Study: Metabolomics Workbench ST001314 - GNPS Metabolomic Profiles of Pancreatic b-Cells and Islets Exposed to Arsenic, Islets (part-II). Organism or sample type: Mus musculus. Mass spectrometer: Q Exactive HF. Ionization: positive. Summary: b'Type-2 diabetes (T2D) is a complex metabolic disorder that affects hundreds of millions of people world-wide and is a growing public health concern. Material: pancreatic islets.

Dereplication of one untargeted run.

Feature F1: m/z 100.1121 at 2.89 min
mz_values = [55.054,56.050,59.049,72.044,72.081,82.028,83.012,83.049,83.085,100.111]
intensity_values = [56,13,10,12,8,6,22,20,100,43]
Ion C6H14N+, likely [M+H]+ of C6H13N; structure open. Estimated probability 0.98.
Annotated peaks: 100.111 precursor; 83.085 C6H11+ (loss of NH3); 72.081 C4H10N+ (loss of C2H4); 56.050 C3H6N+ (loss of C3H8); 55.054 C4H7+ (loss of C2H7N)
Possible structures for C6H13N [M+H]+ (probability): Cyclohexylamine, NC1CCCCC1, p=40%; none of these, p=60%

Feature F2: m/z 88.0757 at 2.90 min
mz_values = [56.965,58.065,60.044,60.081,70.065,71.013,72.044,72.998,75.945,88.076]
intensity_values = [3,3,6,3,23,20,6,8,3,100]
Ion C4H10NO+, likely [M+H]+ of C4H9NO; structure open. Estimated probability 0.99.
Annotated peaks: 88.076 precursor; 72.044 C3H6NO+ (loss of CH4); 70.065 C4H8N+ (loss of H2O); 60.081 C3H10N+ (loss of CO); 60.044 C2H6NO+ (loss of C2H4); 58.065 C3H8N+ (loss of CH2O)
Possible structures for C4H9NO [M+H]+ (probability): Dimethylacetamide, CC(=O)N(C)C, p=31%; Isobutyramide, CC(C)C(N)=O, p=6%; none of these, p=63%

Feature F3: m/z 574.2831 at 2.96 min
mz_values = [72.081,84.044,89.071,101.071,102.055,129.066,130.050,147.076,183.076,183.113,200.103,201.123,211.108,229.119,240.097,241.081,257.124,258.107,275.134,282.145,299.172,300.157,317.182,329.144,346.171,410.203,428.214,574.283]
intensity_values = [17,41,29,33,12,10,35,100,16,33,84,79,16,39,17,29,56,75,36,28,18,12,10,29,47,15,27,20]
Ion C23H40N7O10+, likely [M+H]+ of C23H39N7O10; structure open. Class: Carboxylic acids and derivatives. Estimated probability 1.00.
Annotated peaks: 574.283 precursor; 428.214 C18H30N5O7+; 410.203 C18H28N5O6+; 317.182 C13H25N4O5+; 300.157 C14H18N7O+; 299.172 C13H23N4O4+; 282.145 C13H20N3O4+; 275.134 C10H19N4O5+; 258.107 C8H14N6O4+•; 257.124 C10H17N4O4+; 241.081 C10H13N2O5+; 240.097 C10H14N3O4+; 211.108 C10H15N2O3+; 201.123 C9H17N2O3+; 200.103 C8H14N3O3+; 183.113 C9H15N2O2+; 183.076 C8H11N2O3+; 147.076 C5H11N2O3+; 130.050 C5H8NO3+; 129.066 C5H9N2O2+; 102.055 C4H8NO2+; 101.071 C4H9N2O+; 89.071 C3H9N2O+; 84.044 C4H6NO+; 72.081 C4H10N+
Possible structures for C23H39N7O10 [M+H]+ (probability): CC(NC(=O)C(NC(=O)C(N)CCC(=O)O)C(C)C)C(=O)NC(CCC(N)=O)C(=O)NC(CCC(N)=O)C(=O)O (in silico), p=18%; none of these, p=82%

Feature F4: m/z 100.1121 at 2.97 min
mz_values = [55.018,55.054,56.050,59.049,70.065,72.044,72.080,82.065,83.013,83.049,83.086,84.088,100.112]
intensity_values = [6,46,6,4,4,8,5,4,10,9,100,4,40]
Ion formula C6H14N+; adduct and structure open. Class: Organonitrogen compounds. Estimated probability 1.00.
Annotated peaks: 100.112 precursor; 83.086 C6H11+ (loss of NH3); 72.080 C4H10N+ (loss of C2H4); 70.065 C4H8N+ (loss of C2H6); 56.050 C3H6N+ (loss of C3H8); 55.054 C4H7+ (loss of C2H7N)

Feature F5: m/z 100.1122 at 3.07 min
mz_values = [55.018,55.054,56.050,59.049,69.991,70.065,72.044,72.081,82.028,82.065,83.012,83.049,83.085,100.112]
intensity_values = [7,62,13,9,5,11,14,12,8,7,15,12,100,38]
Ion C6H14N+, likely [M+H]+ of C6H13N; structure open. Class: Organonitrogen compounds. Estimated probability 0.98.
Annotated peaks: 100.112 precursor; 83.085 C6H11+ (loss of NH3); 72.081 C4H10N+ (loss of C2H4); 70.065 C4H8N+ (loss of C2H6); 56.050 C3H6N+ (loss of C3H8); 55.054 C4H7+ (loss of C2H7N)
Possible structures for C6H13N [M+H]+ (probability): Cyclohexylamine, NC1CCCCC1, p=40%; none of these, p=60%

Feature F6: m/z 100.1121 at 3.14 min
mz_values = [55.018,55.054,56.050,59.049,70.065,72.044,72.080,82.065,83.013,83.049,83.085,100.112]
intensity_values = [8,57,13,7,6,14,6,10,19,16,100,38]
Ion C6H14N+, likely [M+H]+ of C6H13N; structure open. Class: Organonitrogen compounds. Estimated probability 0.98.
Annotated peaks: 100.112 precursor; 83.085 C6H11+ (loss of NH3); 72.080 C4H10N+ (loss of C2H4); 70.065 C4H8N+ (loss of C2H6); 56.050 C3H6N+ (loss of C3H8); 55.054 C4H7+ (loss of C2H7N)
Possible structures for C6H13N [M+H]+ (probability): Cyclohexylamine, NC1CCCCC1, p=40%; none of these, p=60%

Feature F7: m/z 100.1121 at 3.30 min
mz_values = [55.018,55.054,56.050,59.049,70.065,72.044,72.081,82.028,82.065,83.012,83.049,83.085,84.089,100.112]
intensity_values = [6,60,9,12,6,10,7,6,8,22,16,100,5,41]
Ion formula C6H14N+; adduct and structure open. Class: Organonitrogen compounds. Estimated probability 1.00.
Annotated peaks: 100.112 precursor; 83.085 C6H11+ (loss of NH3); 72.081 C4H10N+ (loss of C2H4); 70.065 C4H8N+ (loss of C2H6); 56.050 C3H6N+ (loss of C3H8); 55.054 C4H7+ (loss of C2H7N)

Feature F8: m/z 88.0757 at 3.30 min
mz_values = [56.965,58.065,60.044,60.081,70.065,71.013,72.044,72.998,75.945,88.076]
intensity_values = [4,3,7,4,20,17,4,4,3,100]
Ion C4H10NO+, likely [M+H]+ of C4H9NO; structure open. Estimated probability 0.99.
Annotated peaks: 88.076 precursor; 72.044 C3H6NO+ (loss of CH4); 70.065 C4H8N+ (loss of H2O); 60.081 C3H10N+ (loss of CO); 60.044 C2H6NO+ (loss of C2H4); 58.065 C3H8N+ (loss of CH2O)
Possible structures for C4H9NO [M+H]+ (probability): Dimethylacetamide, CC(=O)N(C)C, p=31%; Isobutyramide, CC(C)C(N)=O, p=6%; none of these, p=63%

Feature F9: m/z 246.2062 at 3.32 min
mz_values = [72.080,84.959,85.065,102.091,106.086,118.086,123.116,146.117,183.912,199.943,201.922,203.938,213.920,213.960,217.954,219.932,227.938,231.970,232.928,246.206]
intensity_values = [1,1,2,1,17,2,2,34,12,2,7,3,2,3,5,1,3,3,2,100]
Ion C13H28NO3+, likely [M+H]+ of C13H27NO3; structure open. Estimated probability 0.98.
Annotated peaks: 246.206 precursor; 146.117 C7H16NO2+; 123.116 C9H15+; 118.086 C5H12NO2+; 106.086 C4H12NO2+; 102.091 C5H12NO+; 85.065 C5H9O+; 72.080 C4H10N+
Possible structures for C13H27NO3 [M+H]+ (probability): CC(C)(O)CON1C(C)(C)CC(O)CC1(C)C, p=18%; CC1(C)CC(O)CC(C)(C)N1CCOCCO (in silico), p=11%; CC1(C)CC(O)CC(C)(C)N1C(C)(O)CCO, p=5%; none of these, p=66%

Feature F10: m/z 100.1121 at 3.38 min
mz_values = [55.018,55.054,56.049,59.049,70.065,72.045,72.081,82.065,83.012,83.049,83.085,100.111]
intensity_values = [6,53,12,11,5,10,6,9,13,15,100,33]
Ion C6H14N+, likely [M+H]+ of C6H13N; structure open. Class: Organonitrogen compounds. Estimated probability 0.98.
Annotated peaks: 100.111 precursor; 83.085 C6H11+ (loss of NH3); 72.081 C4H10N+ (loss of C2H4); 70.065 C4H8N+ (loss of C2H6); 56.049 C3H6N+ (loss of C3H8); 55.054 C4H7+ (loss of C2H7N)
Possible structures for C6H13N [M+H]+ (probability): Cyclohexylamine, NC1CCCCC1, p=40%; none of these, p=60%

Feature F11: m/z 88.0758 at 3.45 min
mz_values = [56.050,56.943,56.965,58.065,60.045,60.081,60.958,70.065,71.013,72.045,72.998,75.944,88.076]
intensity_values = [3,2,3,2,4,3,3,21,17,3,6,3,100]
Ion C4H10NO+, likely [M+H]+ of C4H9NO; structure open. Estimated probability 0.98.
Annotated peaks: 88.076 precursor; 72.045 C3H6NO+ (loss of CH4); 70.065 C4H8N+ (loss of H2O); 60.081 C3H10N+ (loss of CO); 60.045 C2H6NO+ (loss of C2H4); 58.065 C3H8N+ (loss of CH2O); 56.050 C3H6N+ (loss of CH4O)
Possible structures for C4H9NO [M+H]+ (probability): Dimethylacetamide, CC(=O)N(C)C, p=31%; Isobutyramide, CC(C)C(N)=O, p=6%; none of these, p=63%

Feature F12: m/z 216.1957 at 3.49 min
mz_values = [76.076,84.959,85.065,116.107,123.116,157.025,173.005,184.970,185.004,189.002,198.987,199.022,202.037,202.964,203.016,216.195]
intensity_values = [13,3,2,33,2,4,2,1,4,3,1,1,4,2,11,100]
Ion C12H26NO2+, likely [M+H]+ of C12H25NO2; structure open. Estimated probability 0.99.
Annotated peaks: 216.195 precursor; 123.116 C9H15+ (loss of C3H11NO2); 116.107 C6H14NO+; 85.065 C5H9O+; 76.076 C3H10NO+
Possible structures for C12H25NO2 [M+H]+ (probability): 1-(2-methoxyethyl)-2,2,6,6-tetramethylpiperidin-4-ol, COCCN1C(C)(C)CC(O)CC1(C)C, p=17%; 1-(2-hydroxypropyl)-2,2,6,6-tetramethylpiperidin-4-ol, CC(O)CN1C(C)(C)CC(O)CC1(C)C, p=13%; 1-(3-hydroxypropyl)-2,2,6,6-tetramethylpiperidin-4-ol, CC1(C)CC(O)CC(C)(C)N1CCCO (in silico), p=6%; none of these, p=64%

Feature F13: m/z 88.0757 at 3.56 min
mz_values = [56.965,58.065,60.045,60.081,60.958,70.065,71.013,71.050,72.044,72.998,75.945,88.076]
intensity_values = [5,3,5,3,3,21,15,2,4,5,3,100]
Ion C4H10NO+, likely [M+H]+ of C4H9NO; structure open. Estimated probability 0.98.
Annotated peaks: 88.076 precursor; 72.044 C3H6NO+ (loss of CH4); 71.050 C4H7O+ (loss of NH3); 70.065 C4H8N+ (loss of H2O); 60.081 C3H10N+ (loss of CO); 60.045 C2H6NO+ (loss of C2H4); 58.065 C3H8N+ (loss of CH2O)
Possible structures for C4H9NO [M+H]+ (probability): Dimethylacetamide, CC(=O)N(C)C, p=31%; Isobutyramide, CC(C)C(N)=O, p=6%; none of these, p=63%

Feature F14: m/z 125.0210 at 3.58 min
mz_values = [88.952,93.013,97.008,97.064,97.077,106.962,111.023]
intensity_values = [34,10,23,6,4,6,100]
No annotation.

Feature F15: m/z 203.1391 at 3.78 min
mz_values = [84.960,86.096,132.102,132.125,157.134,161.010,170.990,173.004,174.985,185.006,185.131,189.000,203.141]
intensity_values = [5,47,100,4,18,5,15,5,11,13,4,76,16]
Ion C9H19N2O3+, likely [M+H]+ of C9H18N2O3; structure open. Class: Carboxylic acids and derivatives. Estimated probability 0.98.
Annotated peaks: 157.134 C8H17N2O+ (loss of CH2O2); 132.102 C6H14NO2+ (loss of C3H5NO); 86.096 C5H12N+
Possible structures for C9H18N2O3 [M+H]+ (probability): Ala-Leu, CC(C)CC(NC(=O)C(C)N)C(=O)O, p=34%; Ala-Ile, CCC(C)C(NC(=O)C(C)N)C(=O)O, p=16%; H-Beta-Ala-Leu-OH, CC(C)CC(NC(=O)CCN)C(=O)O, p=3%; none of these, p=47%

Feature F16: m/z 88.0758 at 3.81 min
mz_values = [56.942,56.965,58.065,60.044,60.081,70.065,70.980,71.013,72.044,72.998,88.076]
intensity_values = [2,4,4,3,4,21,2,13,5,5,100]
Ion C4H10NO+, likely [M+H]+ of C4H9NO; structure open. Estimated probability 0.99.
Annotated peaks: 88.076 precursor; 72.044 C3H6NO+ (loss of CH4); 70.065 C4H8N+ (loss of H2O); 60.081 C3H10N+ (loss of CO); 60.044 C2H6NO+ (loss of C2H4); 58.065 C3H8N+ (loss of CH2O)
Possible structures for C4H9NO [M+H]+ (probability): Dimethylacetamide, CC(=O)N(C)C, p=31%; Isobutyramide, CC(C)C(N)=O, p=6%; none of these, p=63%

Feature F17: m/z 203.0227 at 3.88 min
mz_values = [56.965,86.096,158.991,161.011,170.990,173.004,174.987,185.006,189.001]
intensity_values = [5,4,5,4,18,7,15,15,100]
Unknown.

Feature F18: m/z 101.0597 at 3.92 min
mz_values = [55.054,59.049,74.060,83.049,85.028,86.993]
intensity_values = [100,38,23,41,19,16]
Ion C5H9O2+, likely [M+H]+ of C5H8O2; structure open. Estimated probability 0.96.
Annotated peaks: 85.028 C4H5O2+ (loss of CH4); 83.049 C5H7O+ (loss of H2O); 59.049 C3H7O+ (loss of C2H2O); 55.054 C4H7+ (loss of CH2O2)
Possible structures for C5H8O2 [M+H]+ (probability): Acetylacetone, CC(=O)CC(C)=O, p=18%; 4-Oxopentanal, CC(=O)CCC=O, p=10%; Glutaraldehyde, O=CCCCC=O, p=9%; none of these, p=63%

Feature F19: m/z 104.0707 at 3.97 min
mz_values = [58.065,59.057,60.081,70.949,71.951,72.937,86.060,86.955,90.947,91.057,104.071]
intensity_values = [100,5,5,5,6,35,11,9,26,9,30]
Ion C4H10NO2+, likely [M+H]+ of C4H9NO2; structure open. Estimated probability 0.95.
Annotated peaks: 104.071 precursor; 86.060 C4H8NO+ (loss of H2O); 60.081 C3H10N+ (loss of CO2); 58.065 C3H8N+ (loss of CH2O2)
Possible structures for C4H9NO2 [M+H]+ (probability): 2-aminobutyric acid, CCC(N)C(=O)O, p=49%; Dimethylglycine, CN(C)CC(=O)O, p=5%; none of these, p=46%

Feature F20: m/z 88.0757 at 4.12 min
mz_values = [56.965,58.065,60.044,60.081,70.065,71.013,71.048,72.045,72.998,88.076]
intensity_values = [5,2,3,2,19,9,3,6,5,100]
Ion C4H10NO+, likely [M+H]+ of C4H9NO; structure open. Estimated probability 0.99.
Annotated peaks: 88.076 precursor; 72.045 C3H6NO+ (loss of CH4); 71.048 C4H7O+ (loss of NH3); 70.065 C4H8N+ (loss of H2O); 60.081 C3H10N+ (loss of CO); 60.044 C2H6NO+ (loss of C2H4); 58.065 C3H8N+ (loss of CH2O)
Possible structures for C4H9NO [M+H]+ (probability): Dimethylacetamide, CC(=O)N(C)C, p=31%; Isobutyramide, CC(C)C(N)=O, p=6%; none of these, p=63%

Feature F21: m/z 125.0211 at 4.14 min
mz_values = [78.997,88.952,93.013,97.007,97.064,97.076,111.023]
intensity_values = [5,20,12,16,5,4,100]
No annotation.

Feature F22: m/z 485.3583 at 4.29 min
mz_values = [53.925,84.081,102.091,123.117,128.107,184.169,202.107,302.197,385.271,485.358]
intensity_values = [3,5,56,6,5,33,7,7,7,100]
Ion C26H49N2O6+, likely [M+H]+ of C26H48N2O6; structure open. Class: Piperidines. Estimated probability 0.97.
Annotated peaks: 485.358 precursor; 302.197 C15H28NO5+; 202.107 C9H16NO4+; 184.169 C11H22NO+; 128.107 C7H14NO+; 123.117 C9H15+; 102.091 C5H12NO+; 84.081 C5H10N+
Possible structures for C26H48N2O6 [M+H]+ (probability): CC1(C)CC(OC(=O)CCC(=O)OC2CC(C)(C)N(CCO)C(C)(C)C2)CC(C)(C)N1CCO, p=49%; CCON1C(C)(C)CC(OC(=O)CCC(=O)OC2CC(C)(C)N(OCC)C(C)(C)C2)CC1(C)C, p=5%; none of these, p=46%
